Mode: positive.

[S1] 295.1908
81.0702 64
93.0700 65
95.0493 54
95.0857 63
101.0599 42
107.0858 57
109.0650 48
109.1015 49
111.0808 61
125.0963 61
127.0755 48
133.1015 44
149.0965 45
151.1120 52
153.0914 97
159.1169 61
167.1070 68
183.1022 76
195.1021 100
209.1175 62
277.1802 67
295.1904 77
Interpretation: The ion is C17H27O4+. Confidence 0.99. Retention 3.4 min.
Fragment ions: 295.1904 precursor | 277.1802 C17H25O3+ loss of H2O | 209.1175 C12H17O3+ loss of C5H10O | 195.1021 C11H15O3+ | 183.1022 C10H15O3+ | 167.1070 C10H15O2+ | 159.1169 C12H15+ | 153.0914 C9H13O2+ | 151.1120 C10H15O+ | 149.0965 C10H13O+ | 133.1015 C10H13+ | 127.0755 C7H11O2+ | 125.0963 C8H13O+ | 111.0808 C7H11O+ | 109.1015 C8H13+ | 109.0650 C7H9O+ | 107.0858 C8H11+ | 101.0599 C5H9O2+ | 95.0857 C7H11+ | 95.0493 C6H7O+ | 93.0700 C7H9+ | 81.0702 C6H9+

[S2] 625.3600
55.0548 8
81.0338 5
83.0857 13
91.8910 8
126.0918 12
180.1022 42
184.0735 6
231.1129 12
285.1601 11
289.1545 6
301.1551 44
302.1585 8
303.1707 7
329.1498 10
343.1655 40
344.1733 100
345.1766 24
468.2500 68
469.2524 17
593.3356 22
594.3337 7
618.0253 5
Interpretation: Likely formula C34H48N4O7 ([M+H]+, ion C34H49N4O7+). Class: Tetrapyrroles and derivatives. Confidence 0.95. Retention 3.4 min.
Fragment ions: 593.3356 C33H45N4O6+ loss of CH4O | 468.2500 C26H34N3O5+ | 344.1733 C19H24N2O4+• | 343.1655 C19H23N2O4+ | 329.1498 C18H21N2O4+ | 303.1707 C17H23N2O3+ | 301.1551 C17H21N2O3+ | 289.1545 C16H21N2O3+ | 285.1601 C17H21N2O2+ | 231.1129 C13H15N2O2+ | 180.1022 C10H14NO2+ | 126.0918 C7H12NO+ | 83.0857 C6H11+ | 81.0338 C5H5O+ | 55.0548 C4H7+

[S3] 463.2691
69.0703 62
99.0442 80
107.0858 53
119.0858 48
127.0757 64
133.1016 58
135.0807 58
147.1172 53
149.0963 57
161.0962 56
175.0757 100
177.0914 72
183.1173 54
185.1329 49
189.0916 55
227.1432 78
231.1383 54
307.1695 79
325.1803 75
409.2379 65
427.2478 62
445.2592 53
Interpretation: Best ion formula, uncertain: C26H39O7+. Confidence 0.89. Retention 3.4 min.
Fragment ions: 445.2592 C26H37O6+ loss of H2O | 427.2478 C26H35O5+ loss of 2 H2O | 409.2379 C26H33O4+ loss of 3 H2O | 231.1383 C15H19O2+ | 227.1432 C16H19O+ | 189.0916 C12H13O2+ | 185.1329 C14H17+ | 183.1173 C14H15+ | 177.0914 C11H13O2+ | 175.0757 C11H11O2+ | 161.0962 C11H13O+ | 149.0963 C10H13O+ | 147.1172 C11H15+ | 135.0807 C9H11O+ | 133.1016 C10H13+ | 127.0757 C7H11O2+ | 119.0858 C9H11+ | 107.0858 C8H11+ | 99.0442 C5H7O2+ | 69.0703 C5H9+

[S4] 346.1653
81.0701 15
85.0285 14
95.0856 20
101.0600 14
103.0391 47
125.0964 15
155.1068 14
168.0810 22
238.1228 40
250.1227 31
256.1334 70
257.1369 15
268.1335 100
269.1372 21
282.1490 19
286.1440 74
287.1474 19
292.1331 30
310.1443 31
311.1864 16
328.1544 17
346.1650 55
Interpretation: Likely formula C19H23NO5 ([M+H]+, ion C19H24NO5+). Confidence 0.89. Retention 3.4 min.
Fragment ions: 346.1650 precursor | 328.1544 C19H22NO4+ loss of H2O | 310.1443 C19H20NO3+ loss of 2 H2O | 292.1331 C19H18NO2+ loss of 3 H2O | 286.1440 C17H20NO3+ loss of C2H4O2 | 282.1490 C18H20NO2+ loss of CH2O2 + H2O | 268.1335 C17H18NO2+ loss of C2H6O3 | 256.1334 C16H18NO2+ loss of C3H6O3 | 250.1227 C17H16NO+ loss of C2H8O4 | 238.1228 C16H16NO+ | 168.0810 C12H10N+ | 155.1068 C9H15O2+ | 125.0964 C8H13O+ | 103.0391 C4H7O3+ | 101.0600 C5H9O2+ | 95.0856 C7H11+ | 85.0285 C4H5O2+ | 81.0701 C6H9+

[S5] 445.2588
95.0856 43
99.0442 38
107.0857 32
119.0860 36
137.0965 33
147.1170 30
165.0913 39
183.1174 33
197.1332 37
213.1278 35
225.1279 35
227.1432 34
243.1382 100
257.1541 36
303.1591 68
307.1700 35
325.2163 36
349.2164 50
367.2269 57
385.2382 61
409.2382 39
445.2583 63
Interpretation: The ion is C26H37O6+. Confidence 1.00. Retention 3.5 min.
Fragment ions: 445.2583 precursor | 409.2382 C26H33O4+ loss of 2 H2O | 385.2382 C24H33O4+ loss of C2H4O2 | 367.2269 C24H31O3+ loss of C2H6O3 | 349.2164 C24H29O2+ loss of C2H8O4 | 325.2163 C22H29O2+ | 303.1591 C18H23O4+ | 257.1541 C17H21O2+ | 243.1382 C16H19O2+ | 227.1432 C16H19O+ | 225.1279 C16H17O+ | 213.1278 C15H17O+ | 197.1332 C15H17+ | 183.1174 C14H15+ | 165.0913 C10H13O2+ | 147.1170 C11H15+ | 137.0965 C9H13O+ | 119.0860 C9H11+ | 107.0857 C8H11+ | 99.0442 C5H7O2+ | 95.0856 C7H11+

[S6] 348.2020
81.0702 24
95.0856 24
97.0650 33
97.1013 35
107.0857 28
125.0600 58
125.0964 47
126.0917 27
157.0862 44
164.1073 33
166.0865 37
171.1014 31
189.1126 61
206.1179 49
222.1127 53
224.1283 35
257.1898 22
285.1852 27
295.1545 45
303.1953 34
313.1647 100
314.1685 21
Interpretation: The ion is C16H30NO7+. Confidence 0.93. Retention 3.5 min.
Fragment ions: 313.1647 C16H25O6+ loss of H2O + NH3 | 295.1545 C16H23O5+ loss of 2 H2O + NH3 | 189.1126 C9H17O4+ | 171.1014 C9H15O3+ | 166.0865 C9H12NO2+ | 164.1073 C10H14NO+ | 157.0862 C8H13O3+ | 125.0964 C8H13O+ | 125.0600 C7H9O2+ | 107.0857 C8H11+ | 97.1013 C7H13+ | 97.0650 C6H9O+ | 95.0856 C7H11+ | 81.0702 C6H9+

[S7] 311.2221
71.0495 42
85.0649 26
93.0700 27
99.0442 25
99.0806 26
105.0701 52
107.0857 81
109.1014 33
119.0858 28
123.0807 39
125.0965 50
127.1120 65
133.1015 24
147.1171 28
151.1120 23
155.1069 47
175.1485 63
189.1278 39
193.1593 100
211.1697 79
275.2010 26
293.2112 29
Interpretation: The ion is C18H31O4+. Confidence 1.00. Retention 3.6 min.
Fragment ions: 293.2112 C18H29O3+ loss of H2O | 275.2010 C18H27O2+ loss of 2 H2O | 211.1697 C13H23O2+ | 193.1593 C13H21O+ | 175.1485 C13H19+ | 155.1069 C9H15O2+ | 151.1120 C10H15O+ | 147.1171 C11H15+ | 133.1015 C10H13+ | 127.1120 C8H15O+ | 125.0965 C8H13O+ | 123.0807 C8H11O+ | 119.0858 C9H11+ | 109.1014 C8H13+ | 107.0857 C8H11+ | 105.0701 C8H9+ | 99.0806 C6H11O+ | 99.0442 C5H7O2+ | 93.0700 C7H9+ | 85.0649 C5H9O+ | 71.0495 C4H7O+

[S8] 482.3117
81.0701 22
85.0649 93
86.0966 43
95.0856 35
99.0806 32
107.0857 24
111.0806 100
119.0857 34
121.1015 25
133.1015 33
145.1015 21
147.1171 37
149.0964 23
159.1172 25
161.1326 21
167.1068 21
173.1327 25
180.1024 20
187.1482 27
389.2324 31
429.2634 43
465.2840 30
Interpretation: The ion is C26H44NO7+. Confidence 1.00. Retention 3.6 min.
Fragment ions: 465.2840 C26H41O7+ loss of NH3 | 429.2634 C26H37O5+ loss of 2 H2O + NH3 | 389.2324 C23H33O5+ loss of C3H11NO2 | 187.1482 C14H19+ | 180.1024 C10H14NO2+ | 173.1327 C13H17+ | 167.1068 C10H15O2+ | 161.1326 C12H17+ | 159.1172 C12H15+ | 149.0964 C10H13O+ | 147.1171 C11H15+ | 145.1015 C11H13+ | 133.1015 C10H13+ | 121.1015 C9H13+ | 119.0857 C9H11+ | 111.0806 C7H11O+ | 107.0857 C8H11+ | 99.0806 C6H11O+ | 95.0856 C7H11+ | 85.0649 C5H9O+ | 81.0701 C6H9+

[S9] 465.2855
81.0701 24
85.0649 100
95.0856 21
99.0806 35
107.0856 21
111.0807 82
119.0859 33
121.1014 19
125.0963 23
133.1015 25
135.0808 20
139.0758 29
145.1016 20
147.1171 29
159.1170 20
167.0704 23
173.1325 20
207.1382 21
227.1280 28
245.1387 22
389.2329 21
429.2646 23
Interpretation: The ion is C26H41O7+. Confidence 0.99. Retention 3.6 min.
Fragment ions: 429.2646 C26H37O5+ loss of 2 H2O | 389.2329 C23H33O5+ loss of C3H8O2 | 245.1387 C12H21O5+ | 227.1280 C12H19O4+ | 207.1382 C13H19O2+ | 173.1325 C13H17+ | 167.0704 C9H11O3+ | 159.1170 C12H15+ | 147.1171 C11H15+ | 145.1016 C11H13+ | 139.0758 C8H11O2+ | 135.0808 C9H11O+ | 133.1015 C10H13+ | 125.0963 C8H13O+ | 121.1014 C9H13+ | 119.0859 C9H11+ | 111.0807 C7H11O+ | 107.0856 C8H11+ | 99.0806 C6H11O+ | 95.0856 C7H11+ | 85.0649 C5H9O+ | 81.0701 C6H9+

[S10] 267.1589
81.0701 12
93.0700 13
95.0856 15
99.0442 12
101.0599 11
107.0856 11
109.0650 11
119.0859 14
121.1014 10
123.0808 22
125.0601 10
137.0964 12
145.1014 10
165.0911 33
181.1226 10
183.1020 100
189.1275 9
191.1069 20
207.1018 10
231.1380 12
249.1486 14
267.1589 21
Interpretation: The ion is C15H23O4+. Confidence 1.00. Retention 3.6 min.
Fragment ions: 267.1589 precursor | 249.1486 C15H21O3+ loss of H2O | 231.1380 C15H19O2+ loss of 2 H2O | 207.1018 C12H15O3+ loss of C3H8O | 191.1069 C12H15O2+ loss of C3H8O2 | 189.1275 C13H17O+ loss of C2H6O3 | 183.1020 C10H15O3+ loss of C5H8O | 181.1226 C11H17O2+ loss of C4H6O2 | 165.0911 C10H13O2+ | 145.1014 C11H13+ | 137.0964 C9H13O+ | 125.0601 C7H9O2+ | 123.0808 C8H11O+ | 121.1014 C9H13+ | 119.0859 C9H11+ | 109.0650 C7H9O+ | 107.0856 C8H11+ | 101.0599 C5H9O2+ | 99.0442 C5H7O2+ | 95.0856 C7H11+ | 93.0700 C7H9+ | 81.0701 C6H9+

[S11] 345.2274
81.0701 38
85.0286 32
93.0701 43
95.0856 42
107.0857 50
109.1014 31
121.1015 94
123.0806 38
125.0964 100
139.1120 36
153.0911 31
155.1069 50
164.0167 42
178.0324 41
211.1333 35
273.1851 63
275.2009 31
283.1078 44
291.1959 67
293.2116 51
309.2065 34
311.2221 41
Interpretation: The ion is C18H33O6+. Confidence 0.99. Retention 3.6 min.
Fragment ions: 309.2065 C18H29O4+ loss of 2 H2O | 291.1959 C18H27O3+ loss of 3 H2O | 273.1851 C18H25O2+ loss of H8O4 | 211.1333 C12H19O3+ | 155.1069 C9H15O2+ | 153.0911 C9H13O2+ | 139.1120 C9H15O+ | 125.0964 C8H13O+ | 123.0806 C8H11O+ | 121.1015 C9H13+ | 109.1014 C8H13+ | 107.0857 C8H11+ | 95.0856 C7H11+ | 93.0701 C7H9+ | 85.0286 C4H5O2+ | 81.0701 C6H9+

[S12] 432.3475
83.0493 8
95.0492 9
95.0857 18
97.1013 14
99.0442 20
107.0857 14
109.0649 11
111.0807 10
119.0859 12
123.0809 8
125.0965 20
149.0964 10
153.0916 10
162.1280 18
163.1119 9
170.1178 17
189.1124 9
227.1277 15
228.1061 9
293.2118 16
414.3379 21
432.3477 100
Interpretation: Best ion formula, uncertain: C27H46NO3+. Confidence 0.56. Retention 3.8 min.
Fragment ions: 432.3477 precursor | 414.3379 C27H44NO2+ loss of H2O | 293.2118 C18H29O3+ | 170.1178 C9H16NO2+ | 163.1119 C11H15O+ | 162.1280 C11H16N+ | 153.0916 C9H13O2+ | 149.0964 C10H13O+ | 125.0965 C8H13O+ | 123.0809 C8H11O+ | 119.0859 C9H11+ | 111.0807 C7H11O+ | 109.0649 C7H9O+ | 107.0857 C8H11+ | 99.0442 C5H7O2+ | 97.1013 C7H13+ | 95.0857 C7H11+ | 95.0492 C6H7O+ | 83.0493 C5H7O+
Chance of each structure for C27H45NO3 [M+H]+: Peimine, CC1CCC2N(C1)CC1C3CC4C(CC(O)C5CC(O)CCC54C)C3CCC1C2(C)O: 0.13 | CC1CCC2C(C)C3CCC4(O)C(CC5C4CC(O)C4CC(O)CCC45C)C3CN2C1: 0.08 | none of these: 0.79

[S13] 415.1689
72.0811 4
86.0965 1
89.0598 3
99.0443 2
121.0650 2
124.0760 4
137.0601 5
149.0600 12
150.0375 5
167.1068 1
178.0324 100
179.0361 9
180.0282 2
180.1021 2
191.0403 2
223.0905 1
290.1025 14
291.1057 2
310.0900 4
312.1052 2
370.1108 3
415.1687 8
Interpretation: [M+H]+ of C22H26N2O4S. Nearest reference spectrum Diltiazem, COc1ccc(C2Sc3ccccc3N(CCN(C)C)C(=O)C2OC(C)=O)cc1; the fit is partial, so an isomer is as likely. (Benzothiazepines). Retention 3.8 min.
Fragment ions: 415.1687 precursor | 370.1108 C20H20NO4S+ loss of C2H7N | 312.1052 C18H18NO2S+ | 310.0900 C18H16NO2S+ | 223.0905 C11H15N2OS+ | 178.0324 C9H8NOS+ | 150.0375 C8H8NS+ | 137.0601 C8H9O2+ | 121.0650 C8H9O+ | 72.0811 C4H10N+

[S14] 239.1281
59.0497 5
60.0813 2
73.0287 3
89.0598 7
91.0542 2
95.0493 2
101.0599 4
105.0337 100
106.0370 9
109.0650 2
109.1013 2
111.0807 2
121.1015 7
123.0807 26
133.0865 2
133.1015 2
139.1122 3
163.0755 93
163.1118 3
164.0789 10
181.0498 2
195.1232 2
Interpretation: Likely formula C13H18O4 ([M+H]+, ion C13H19O4+). Confidence 0.94. Retention 3.8 min.
Fragment ions: 163.0755 C10H11O2+ loss of C3H8O2 | 123.0807 C8H11O+ | 121.1015 C9H13+ | 105.0337 C7H5O+ | 101.0599 C5H9O2+ | 89.0598 C4H9O2+ | 59.0497 C3H7O+
Chance of each structure for C13H18O4 [M+H]+: 2-[2-(2-methoxyethoxy)ethoxy]-1-phenylethanone, COCCOCCOCC(=O)c1ccccc1: 0.14 | 1-(2-hydroxypropoxy)propan-2-yl benzoate, CC(O)COCC(C)OC(=O)c1ccccc1: 0.09 | none of these: 0.77

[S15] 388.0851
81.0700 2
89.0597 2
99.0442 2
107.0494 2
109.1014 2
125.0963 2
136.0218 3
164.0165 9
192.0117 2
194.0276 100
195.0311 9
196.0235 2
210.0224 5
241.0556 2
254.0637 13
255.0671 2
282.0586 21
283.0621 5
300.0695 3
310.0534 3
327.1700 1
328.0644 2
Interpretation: Likely formula C19H17NO6S ([M+H]+, ion C19H18NO6S+). Confidence 0.93. Retention 3.8 min.
Fragment ions: 282.0586 C16H12NO2S+ | 254.0637 C15H12NOS+ | 210.0224 C9H8NO3S+ | 194.0276 C9H8NO2S+ | 164.0165 C8H6NOS+

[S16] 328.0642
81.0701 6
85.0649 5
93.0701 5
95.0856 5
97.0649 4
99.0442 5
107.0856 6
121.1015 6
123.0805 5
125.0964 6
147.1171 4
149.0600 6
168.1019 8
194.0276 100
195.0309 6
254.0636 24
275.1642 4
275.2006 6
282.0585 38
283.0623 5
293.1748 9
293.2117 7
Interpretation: Formula C17H13NO4S ([M+H]+), rings plus double bonds: 12. No structure assigned. Retention 3.8 min.
Fragment ions: 282.0585 C16H12NO2S+ loss of CH2O2 | 254.0636 C15H12NOS+ loss of C2H2O3 | 194.0276 C9H8NO2S+ | 149.0600 C9H9O2+ | 99.0442 C5H7O2+ | 93.0701 C7H9+

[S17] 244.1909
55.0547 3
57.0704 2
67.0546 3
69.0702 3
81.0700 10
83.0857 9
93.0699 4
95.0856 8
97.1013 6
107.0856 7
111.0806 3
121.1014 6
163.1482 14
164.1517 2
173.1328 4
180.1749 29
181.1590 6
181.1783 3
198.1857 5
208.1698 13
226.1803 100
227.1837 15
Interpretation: Likely formula C13H25NO3 ([M+H]+, ion C13H26NO3+). Class: Fatty Acyls. Confidence 0.98. Retention 3.8 min.
Fragment ions: 226.1803 C13H24NO2+ loss of H2O | 208.1698 C13H22NO+ loss of 2 H2O | 198.1857 C12H24NO+ loss of CH2O2 | 181.1590 C12H21O+ loss of CH5NO2 | 180.1749 C12H22N+ loss of CH2O2 + H2O | 173.1328 C13H17+ loss of H9NO3 | 163.1482 C12H19+ loss of CH7NO3 | 121.1014 C9H13+ | 107.0856 C8H11+ | 97.1013 C7H13+ | 95.0856 C7H11+ | 83.0857 C6H11+ | 81.0700 C6H9+
Chance of each structure for C13H25NO3 [M+H]+: 13-amino-13-oxotridecanoic acid, NC(=O)CCCCCCCCCCCC(=O)O (in silico): 0.21 | none of these: 0.79

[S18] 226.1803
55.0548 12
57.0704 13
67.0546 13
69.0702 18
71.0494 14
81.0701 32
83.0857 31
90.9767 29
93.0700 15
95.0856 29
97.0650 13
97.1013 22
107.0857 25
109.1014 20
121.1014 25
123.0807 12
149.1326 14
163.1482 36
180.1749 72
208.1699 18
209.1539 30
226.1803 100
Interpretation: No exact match. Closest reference: FA 13:1;O2 ([M+H-H2O]+ 227.1642), shifted by -0.9840 (+HN -O). That gives C13H24NO2+. Treat the relationship as a lead only. Co-elutes with S17, which gives this ion as a fragment: possibly formed in the source. Retention 3.8 min.
Fragment ions: 226.1803 precursor | 180.1749 C12H22N+ loss of CH2O2 | 163.1482 C12H19+ loss of CH5NO2 | 121.1014 C9H13+ | 109.1014 C8H13+ | 107.0857 C8H11+ | 97.1013 C7H13+ | 97.0650 C6H9O+ | 95.0856 C7H11+ | 93.0700 C7H9+ | 83.0857 C6H11+ | 81.0701 C6H9+ | 71.0494 C4H7O+ | 69.0702 C5H9+ | 67.0546 C5H7+ | 57.0704 C4H9+ | 55.0548 C4H7+

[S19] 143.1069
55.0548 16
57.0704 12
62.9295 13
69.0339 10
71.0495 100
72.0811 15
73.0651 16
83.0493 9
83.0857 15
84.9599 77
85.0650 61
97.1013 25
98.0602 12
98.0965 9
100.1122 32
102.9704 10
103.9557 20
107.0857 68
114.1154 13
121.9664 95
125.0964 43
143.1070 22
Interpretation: The ion is C8H15O2+. Confidence 0.94. Retention 3.9 min.
Fragment ions: 143.1070 precursor | 125.0964 C8H13O+ loss of H2O | 107.0857 C8H11+ loss of 2 H2O | 97.1013 C7H13+ loss of CH2O2 | 85.0650 C5H9O+ loss of C3H6O | 83.0857 C6H11+ loss of C2H4O2 | 83.0493 C5H7O+ loss of C3H8O | 73.0651 C4H9O+ loss of C4H6O | 71.0495 C4H7O+ loss of C4H8O | 69.0339 C4H5O+ loss of C4H10O | 57.0704 C4H9+ loss of C4H6O2 | 55.0548 C4H7+ loss of C4H8O2

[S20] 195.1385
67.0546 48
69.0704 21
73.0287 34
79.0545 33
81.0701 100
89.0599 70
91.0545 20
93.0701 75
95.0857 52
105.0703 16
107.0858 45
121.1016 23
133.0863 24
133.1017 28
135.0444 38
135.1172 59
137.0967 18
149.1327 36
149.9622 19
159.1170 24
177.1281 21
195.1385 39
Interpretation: The ion is C12H19O2+. Confidence 1.00. Retention 3.9 min.
Fragment ions: 195.1385 precursor | 177.1281 C12H17O+ loss of H2O | 159.1170 C12H15+ loss of 2 H2O | 149.1327 C11H17+ loss of CH2O2 | 137.0967 C9H13O+ loss of C3H6O | 135.1172 C10H15+ loss of C2H4O2 | 133.1017 C10H13+ loss of C2H6O2 | 121.1016 C9H13+ loss of C3H6O2 | 107.0858 C8H11+ loss of C4H8O2 | 105.0703 C8H9+ loss of C4H10O2 | 95.0857 C7H11+ | 93.0701 C7H9+ | 91.0545 C7H7+ | 81.0701 C6H9+ | 79.0545 C6H7+ | 73.0287 C3H5O2+ | 69.0704 C5H9+ | 67.0546 C5H7+

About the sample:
Species: Homo sapiens
Instrument: Q Exactive
Study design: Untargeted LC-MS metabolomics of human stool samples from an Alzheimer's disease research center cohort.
Material: stool
Data set: U19 Stanford ADRC Samples
